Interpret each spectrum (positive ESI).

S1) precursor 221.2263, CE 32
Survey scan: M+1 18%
221.227	33	C16H29+ precursor
165.164	3
151.148	6	C11H19+ (C5H10 lost)
137.133	12	C10H17+ (C6H12 lost)
123.117	22	C9H15+ (C7H14 lost)
109.101	54	C8H13+
97.101	8	C7H13+
95.086	100	C7H11+
83.086	15	C6H11+
81.070	61	C6H9+
69.070	13	C5H9+
67.054	36	C5H7+
57.070	3
55.055	6	C4H7+
Assignment: Composition C16H29+; not identified further. Estimated probability 1.00. tR 971 s.

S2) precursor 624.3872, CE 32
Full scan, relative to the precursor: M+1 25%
624.387	8	C30H59NO10P+ precursor
184.102	2
184.073	100	C5H15NO4P+
125.000	7	C2H6O4P+
86.096	12	C5H12N+
60.081	2
Assignment: Composition C30H59NO10P+; not identified further. Estimated probability 0.99. tR 971 s.

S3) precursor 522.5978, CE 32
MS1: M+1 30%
522.598	100	C36H76N+ precursor
298.347	5	C20H44N+
270.315	5	C18H40N+
85.101	1	C6H13+
71.086	1	C5H11+
58.070	1
58.062	3
57.070	2	C4H9+
Assignment: Composition C36H76N+; not identified further. Estimated probability 1.00. tR 974 s.

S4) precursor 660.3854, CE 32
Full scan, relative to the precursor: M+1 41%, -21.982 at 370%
660.387	52	C31H60NNaO10P+ precursor
601.314	63	C28H51NaO10P+ (C3H9N lost)
477.319	100	C26H46NaO6+
469.273	4
347.707	5
317.040	4
184.073	7
146.982	28	C2H5NaO4P+
135.117	4
117.861	4
97.101	4
95.086	6	C7H11+
86.096	28	C5H12N+
83.909	4
80.947	6
Assignment: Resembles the [M+Na]+ spectrum of PC 21:1;O2 (m/z 632.3534); the precursor differs by +C2H4. Formula C31H60NO10P, [M+Na]+. The scaffold is a hypothesis. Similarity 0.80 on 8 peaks. tR 974 s.

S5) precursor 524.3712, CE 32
524.371	20	C26H55NO7P+ precursor
506.361	5	C26H53NO6P+ (H2O lost)
184.073	100	C5H15NO4P+
125.000	11	C2H6O4P+
104.107	92	C5H14NO+
86.096	23	C5H12N+
60.081	7
Assignment: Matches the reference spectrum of LPC 18:0: C26H54NO7P, ion [M+H]+. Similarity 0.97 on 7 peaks. tR 975 s.

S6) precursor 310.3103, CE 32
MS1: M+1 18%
310.311	100	C20H40NO+ precursor
293.226	1
71.085	1	C5H11+
57.070	1	C4H9+
Assignment: Composition C20H40NO+; not identified further. Estimated probability 0.98. tR 977 s.

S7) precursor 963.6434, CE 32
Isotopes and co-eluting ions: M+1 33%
927.517	2
652.591	5
482.324	43	C23H49NO7P+
465.236	2
464.313	25	C23H47NO6P+
421.267	7
350.929	4
341.403	3
341.305	100	C21H41O3+
332.913	7
313.960	2
310.308	8
216.061	2
206.058	3
184.073	2
155.010	5	C3H8O5P+
146.982	4
104.107	2
95.086	2
86.097	4
85.101	3
71.085	2
Assignment: Composition C46H97N2O14P2+; not identified further. Estimated probability 0.96. tR 978 s.

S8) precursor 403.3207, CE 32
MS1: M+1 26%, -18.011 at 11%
403.323	84	C26H43O3+ precursor
385.310	40	C26H41O2+ (H2O lost)
357.315	47	C25H41O+ (CH2O2 lost)
339.304	44	C25H39+ (CH2O2 + H2O lost)
327.268	17
247.242	100
245.231	15
227.180	12
191.180	13	C14H23+
163.148	39	C12H19+
149.132	19	C11H17+
145.101	14	C11H13+
135.117	54	C10H15+
133.101	15	C10H13+
125.060	14
121.101	30	C9H13+
109.101	24	C8H13+
107.085	24	C8H11+
95.086	46	C7H11+
93.070	23	C7H9+
83.086	14	C6H11+
81.070	90	C6H9+
Assignment: Level 3: related to the [M+H]+ ion of Ursolic acid, CC1CCC2(C(=O)O)CCC3(C)C(=CCC4C5(C)CCC(O)C(C)(C)C5CCC43C)C2C1C, with -C4H6 (-54.0470 Da). That gives C26H42O3 ([M+H]+). The formula is firmer than the structure. tR 980 s.

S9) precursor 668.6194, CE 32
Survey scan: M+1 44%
552.307	6
491.253	6
311.295	89	C20H39O2+
283.263	100	C18H35O2+
257.820	2
185.079	4
184.074	14	C9H12O4+•
129.960	2
95.086	3
90.038	2
85.101	3
81.071	3
71.086	4	C5H11+
69.070	3
57.070	6	C4H9+
Assignment: Ion formula probably C41H82NO5+. tR 982 s.

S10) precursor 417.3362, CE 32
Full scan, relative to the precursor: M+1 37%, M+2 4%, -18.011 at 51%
417.337	100	C27H45O3+ precursor
399.326	67	C27H43O2+ (H2O lost)
381.315	38	C27H41O+ (2 H2O lost)
357.315	25
353.320	16
339.305	15
305.247	15
247.242	28
147.117	15	C11H15+
145.101	19	C11H13+
135.117	23	C10H15+
133.101	19	C10H13+
131.085	13	C10H11+
121.101	18	C9H13+
109.101	18	C8H13+
107.086	16	C8H11+
97.101	14	C7H13+
95.086	41	C7H11+
93.070	19	C7H9+
83.086	15	C6H11+
81.070	28	C6H9+
71.086	14	C5H11+
Assignment: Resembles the [M+H-H2O]+ spectrum of cholestan-6-oxo-3,5-diol (LMST01010126) (CC(C)CCCC(C)C1CCC2C3CC(=O)C4(O)CC(O)CCC4(C)C3CCC12C, m/z 401.3414); the precursor differs by +O. That gives C27H45O3+. Treat the relationship as a lead only. tR 983 s.

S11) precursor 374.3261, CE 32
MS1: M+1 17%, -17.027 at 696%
342.180	7
339.289	97	C21H39O3+ (H2O + NH3 lost)
302.764	8
265.253	100	C18H33O+
247.243	55
215.862	7
151.149	9	C11H19+
149.133	15	C11H17+
135.117	35	C10H15+
123.116	12	C9H15+
121.101	36	C9H13+
111.117	13	C8H15+
111.081	8	C7H11O+
109.102	19	C8H13+
107.086	9	C8H11+
97.102	18	C7H13+
95.086	36	C7H11+
83.086	22	C6H11+
81.070	29	C6H9+
69.070	19	C5H9+
67.054	19	C5H7+
57.070	15	C4H9+
Assignment: Ion C21H44NO4+, likely [M+NH4]+ of C21H40O4; structure open. Class: Glycerolipids. Estimated probability 0.97. tR 983 s.

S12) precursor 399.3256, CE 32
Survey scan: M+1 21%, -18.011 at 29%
399.326	100	C27H43O2+ precursor
381.315	26	C27H41O+ (H2O lost)
353.320	30	C26H41+ (CH2O2 lost)
339.305	13	C25H39+ (C2H4O2 lost)
199.148	9	C15H19+
191.107	8	C12H15O2+
161.133	9	C12H17+
159.117	13	C12H15+
147.117	15	C11H15+
145.101	17	C11H13+
133.101	14	C10H13+
131.086	9	C10H11+
123.117	11	C9H15+
121.101	8	C9H13+
109.101	15	C8H13+
107.086	11	C8H11+
97.101	8	C7H13+
95.086	29	C7H11+
93.070	10	C7H9+
83.086	8	C6H11+
81.070	15	C6H9+
69.070	9	C5H9+
Assignment: Composition C27H43O2+; not identified further. Estimated probability 1.00. tR 984 s.

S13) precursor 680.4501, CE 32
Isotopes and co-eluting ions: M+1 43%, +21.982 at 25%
680.450	4	C34H67NO10P+ precursor
184.074	100	C5H15NO4P+
125.000	6	C2H6O4P+
86.096	10	C5H12N+
Assignment: Composition C34H67NO10P+; not identified further. Class: Glycerophospholipids. Estimated probability 0.99. tR 985 s.

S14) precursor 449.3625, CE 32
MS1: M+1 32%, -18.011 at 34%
449.363	55	C28H49O4+ precursor
417.337	100	C27H45O3+ (CH4O lost)
411.219	19
399.323	87
381.322	56
371.330	22
353.319	62
339.299	27
247.242	45	C18H31+
245.228	28	C18H29+
184.950	51
159.116	33	C12H15+
147.116	28	C11H15+
145.101	28	C11H13+
135.118	25	C10H15+
133.101	29	C10H13+
121.102	34	C9H13+
119.086	23	C9H11+
109.101	24	C8H13+
107.086	21	C8H11+
95.086	58	C7H11+
81.070	30	C6H9+
Assignment: Composition C28H49O4+; not identified further. Estimated probability 0.98. tR 985 s.

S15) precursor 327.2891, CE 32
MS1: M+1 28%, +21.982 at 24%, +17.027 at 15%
327.290	100	C20H39O3+ precursor
271.263	5	C17H35O2+ (C3H4O lost)
253.252	3	C17H33O+ (C3H6O2 lost)
174.993	2
137.132	1	C10H17+
123.117	4	C9H15+
111.117	2	C8H15+
109.101	7	C8H13+
103.076	2	C5H11O2+
98.984	7
97.101	6	C7H13+
95.086	14	C7H11+
89.060	2
85.101	13	C6H13+
83.086	6	C6H11+
81.070	8	C6H9+
71.086	20	C5H11+
69.070	4	C5H9+
67.054	4	C5H7+
57.070	23	C4H9+
57.034	7	C3H5O+
55.055	2	C4H7+
Assignment: Composition C20H39O3+; not identified further. Estimated probability 1.00. tR 986 s.

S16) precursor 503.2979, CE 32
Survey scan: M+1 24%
503.296	100	C27H44NaO7+ precursor
485.288	7	C27H42NaO6+ (H2O lost)
467.272	3
459.307	22	C26H44NaO5+ (CO2 lost)
457.291	3	C26H42NaO5+ (CH2O2 lost)
441.298	14	C26H42NaO4+ (CH2O3 lost)
413.300	2
299.058	2
197.042	9	C7H10NaO5+
102.961	1
83.957	1
82.945	1
80.948	2
55.925	2
55.918	3
Assignment: Ion C27H44NaO7+, likely [M+Na]+ of C27H44O7; structure open. Estimated probability 0.92. tR 986 s.

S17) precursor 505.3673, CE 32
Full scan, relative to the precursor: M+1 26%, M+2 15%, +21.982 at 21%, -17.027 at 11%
505.362	49	C26H53N2O5S+ precursor
462.257	3
311.295	11	C20H39O2+
239.106	100
221.095	12	C8H17N2O3S+
131.117	4	C6H15N2O+
112.100	6
80.948	3
Assignment: Ion C26H53N2O5S+, likely [M+H]+ of C26H52N2O5S; structure open. Estimated probability 0.96. tR 987 s.
Possible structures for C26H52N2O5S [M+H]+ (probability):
- CCCCCCCCCCCCCCCCCC(=O)OCCN1CCN(CCS(=O)(=O)O)CC1 (in silico): 0.21
- something else: 0.79

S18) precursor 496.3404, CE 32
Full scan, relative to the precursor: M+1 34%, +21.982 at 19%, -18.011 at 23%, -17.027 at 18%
496.344	23	C24H51NO7P+ precursor
478.326	8
467.904	4
454.891	3
453.893	16
355.420	5
355.321	100	C22H43O3+
324.326	11	C21H42NO+
303.807	3
302.783	4
297.797	5
216.062	4
184.074	23	C5H15NO4P+
155.011	4	C3H8O5P+
125.000	4	C2H6O4P+
104.107	15	C5H14NO+
95.086	6	C7H11+
86.097	6	C5H12N+
83.086	3
71.086	4	C5H11+
62.060	11	C2H8NO+
57.070	4	C4H9+
Assignment: Composition C24H51NO7P+; not identified further. Estimated probability 1.00. tR 987 s.

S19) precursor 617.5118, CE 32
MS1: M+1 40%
617.512	100	C37H70NaO5+ precursor
361.271	1	C21H38NaO3+
339.291	1	C21H39O3+
335.254	1
313.274	1	C19H37O3+
Assignment: Ion formula probably C37H70NaO5+. tR 991 s.

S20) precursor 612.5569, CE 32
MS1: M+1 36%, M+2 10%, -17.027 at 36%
577.520	90	C37H69O4+ (H2O + NH3 lost)
508.066	6
339.289	89	C21H39O3+
313.274	100	C19H37O3+
239.237	9	C16H31O+
184.073	6
177.836	5
135.118	7	C10H15+
123.894	5
123.117	6	C9H15+
121.101	8	C9H13+
109.101	11	C8H13+
97.101	13	C7H13+
95.086	27	C7H11+
85.102	9	C6H13+
83.085	21	C6H11+
81.070	22	C6H9+
71.086	14	C5H11+
69.070	15	C5H9+
67.055	9	C5H7+
57.070	16	C4H9+
55.055	7	C4H7+
Assignment: diacylglycerol; DG 16:0_18:1; C37H70O5; [M+NH4]+. Double-bond positions are not determined. tR 991 s.

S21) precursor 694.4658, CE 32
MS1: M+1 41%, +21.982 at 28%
694.465	4	C35H69NO10P+ precursor
184.073	100	C5H15NO4P+
125.000	6	C2H6O4P+
86.096	9	C5H12N+
Assignment: Lipid PC 27:1;O2 (C35H69NO10P, [M]+); chains and positions are not fixed. Estimated probability 0.93. tR 991 s.

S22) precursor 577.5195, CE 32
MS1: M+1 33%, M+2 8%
577.520	100	C37H69O4+ precursor
265.252	10	C18H33O+
239.237	10	C16H31O+
149.132	4	C11H17+
135.117	10	C10H15+
123.117	9	C9H15+
121.101	12	C9H13+
111.117	7	C8H15+
109.101	23	C8H13+
107.086	6	C8H11+
97.101	16	C7H13+
95.086	37	C7H11+
93.070	6	C7H9+
85.101	15	C6H13+
83.086	24	C6H11+
81.070	28	C6H9+
79.054	4	C6H7+
71.086	20	C5H11+
69.070	21	C5H9+
67.054	16	C5H7+
57.070	26	C4H9+
55.055	11	C4H7+
Assignment: Composition C37H69O4+; not identified further. Class: Glycerolipids. Estimated probability 1.00. tR 992 s.

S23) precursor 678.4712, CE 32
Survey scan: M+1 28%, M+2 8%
678.470	5	C35H69NO9P+ precursor
184.073	100	C5H15NO4P+
125.000	6	C2H6O4P+
86.096	9	C5H12N+
Assignment: Composition C35H69NO9P+; not identified further. Class: Glycerophospholipids. Estimated probability 0.98. tR 994 s.

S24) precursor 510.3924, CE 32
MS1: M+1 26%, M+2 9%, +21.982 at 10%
436.257	3
381.296	4
184.074	19	C5H15NO4P+
167.980	7
125.000	8	C2H6O4P+
124.938	3
104.107	100	C5H14NO+
86.097	11	C5H12N+
60.081	3	C3H10N+
Assignment: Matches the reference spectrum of LPC O-18:0: C26H56NO6P, ion [M+H]+. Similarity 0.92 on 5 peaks. tR 995 s.

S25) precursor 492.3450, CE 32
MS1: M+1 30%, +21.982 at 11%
492.348	61	C25H51NO6P+ precursor
474.334	32	C25H49NO5P+ (H2O lost)
418.306	8
338.342	59	C22H44NO+
321.334	2
320.331	100	C22H42N+
155.011	7	C3H8O5P+
142.025	2
109.102	2
98.984	4
98.096	2
97.101	2
95.086	5	C7H11+
84.081	7	C5H10N+
83.086	3
81.070	5	C6H9+
70.065	4
69.070	4
67.054	3
55.055	3
Assignment: Lipid LPE O-20:2 (C25H50NO6P, [M+H]+); chains and positions are not fixed. Estimated probability 0.94. tR 996 s.

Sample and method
Acquired on: Thermo Q Exactive HF-X Orbitrap
Study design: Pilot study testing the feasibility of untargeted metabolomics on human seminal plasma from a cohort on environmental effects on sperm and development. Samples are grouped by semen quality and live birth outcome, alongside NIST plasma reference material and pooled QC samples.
Sample metadata: run type: pooled QC; chromatography: Reversed phase; Acquity UPLC HSS T3 C18 (100 x 2.1mm, 1.8um); material: Seminal plasma
Title: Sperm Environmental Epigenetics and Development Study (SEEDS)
